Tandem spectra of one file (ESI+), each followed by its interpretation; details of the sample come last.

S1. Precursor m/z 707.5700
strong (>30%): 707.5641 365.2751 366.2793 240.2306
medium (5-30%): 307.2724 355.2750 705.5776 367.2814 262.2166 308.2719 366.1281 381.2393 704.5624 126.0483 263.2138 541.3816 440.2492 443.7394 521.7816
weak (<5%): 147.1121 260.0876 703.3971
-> The ion is C38H76N4NaO6+. Class: Carboxylic acids and derivatives. (p = 0.98). Retention 4.6 min.
Ranked candidates for C19H38N2O3 [2M+Na]+: Lauramidopropyl betaine, CCCCCCCCCCCC(=O)NCCC[N+](C)(C)CC(=O)[O-], p=30%; other, p=70%
Peaks: m/z 240.2306 C15H30NO+; m/z 262.2166 C17H28NO+; m/z 355.2750 C23H35N2O+; m/z 707.5641 C38H76N4NaO6+ precursor

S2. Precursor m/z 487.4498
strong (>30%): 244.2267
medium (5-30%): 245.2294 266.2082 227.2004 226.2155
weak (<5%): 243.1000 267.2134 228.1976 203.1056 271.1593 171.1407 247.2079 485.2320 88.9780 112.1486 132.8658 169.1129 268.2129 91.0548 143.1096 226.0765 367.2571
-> The ion is C28H59N2O4+. (p = 0.97). Retention 5.3 min.
Peaks: m/z 226.2155 C14H28NO+; m/z 227.2004 C14H27O2+; m/z 244.2267 C14H30NO2+; m/z 266.2082 C16H28NO2+

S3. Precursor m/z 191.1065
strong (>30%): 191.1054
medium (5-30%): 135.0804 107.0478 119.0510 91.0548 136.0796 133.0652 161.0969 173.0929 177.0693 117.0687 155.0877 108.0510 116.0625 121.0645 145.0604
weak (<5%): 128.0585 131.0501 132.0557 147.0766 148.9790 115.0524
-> The ion is C12H15O2+. (p = 0.99). Retention 5.6 min.
Ranked candidates for C12H14O2 [M+H]+: 2-[(2-prop-2-enylphenoxy)methyl]oxirane, C=CCc1ccccc1OCC1CO1, p=14%; other, p=86%
Peaks: m/z 91.0548 C7H7+ loss of C5H8O2; m/z 107.0478 C7H7O+ loss of C5H8O; m/z 115.0524 C9H7+ loss of C3H8O2; m/z 117.0687 C9H9+ loss of C3H6O2; m/z 121.0645 C8H9O+ loss of C4H6O; m/z 131.0501 C9H7O+ loss of C3H8O; m/z 133.0652 C9H9O+ loss of C3H6O; m/z 135.0804 C9H11O+ loss of C3H4O; m/z 161.0969 C11H13O+ loss of CH2O; m/z 191.1054 C12H15O2+ precursor

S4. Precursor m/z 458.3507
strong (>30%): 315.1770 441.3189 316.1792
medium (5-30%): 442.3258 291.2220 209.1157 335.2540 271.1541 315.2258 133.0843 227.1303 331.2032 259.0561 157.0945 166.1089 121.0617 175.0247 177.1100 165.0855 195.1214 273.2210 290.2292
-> C25H48NO6+; most likely C25H44O6 as [M+NH4]+. No structure assigned. (p = 0.91). Retention 6.5 min.
Ranked candidates for C25H44O6 [M+NH4]+: CCCCCCC(C)(C)c1ccc(OCCOCCOCCOCCOCCO)cc1, p=42%; CCCCCCCCCc1ccc(OCCOCCOCCOCCOCCO)cc1, p=6%; CCCCCC(C)(CC)c1ccc(OCCOCCOCCOCCOCCO)cc1, p=4%; other, p=48%
Peaks: m/z 195.1214 C8H19O5+; m/z 209.1157 C12H17O3+; m/z 271.1541 C14H23O5+ loss of C11H25NO; m/z 290.2292 C15H32NO4+ loss of C10H16O2; m/z 315.1770 C16H27O6+ loss of C9H21N; m/z 441.3189 C25H45O6+ loss of NH3

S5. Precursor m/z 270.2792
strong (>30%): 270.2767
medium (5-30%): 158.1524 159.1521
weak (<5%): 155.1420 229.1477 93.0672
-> The ion is C17H36NO+. (p = 0.93). Retention 6.6 min.
Peaks: m/z 155.1420 C10H19O+ loss of C7H17N; m/z 158.1524 C9H20NO+ loss of C8H16; m/z 270.2767 C17H36NO+ precursor

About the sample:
Source: Homo sapiens
Instrument: maXis
Material: skin swab
Data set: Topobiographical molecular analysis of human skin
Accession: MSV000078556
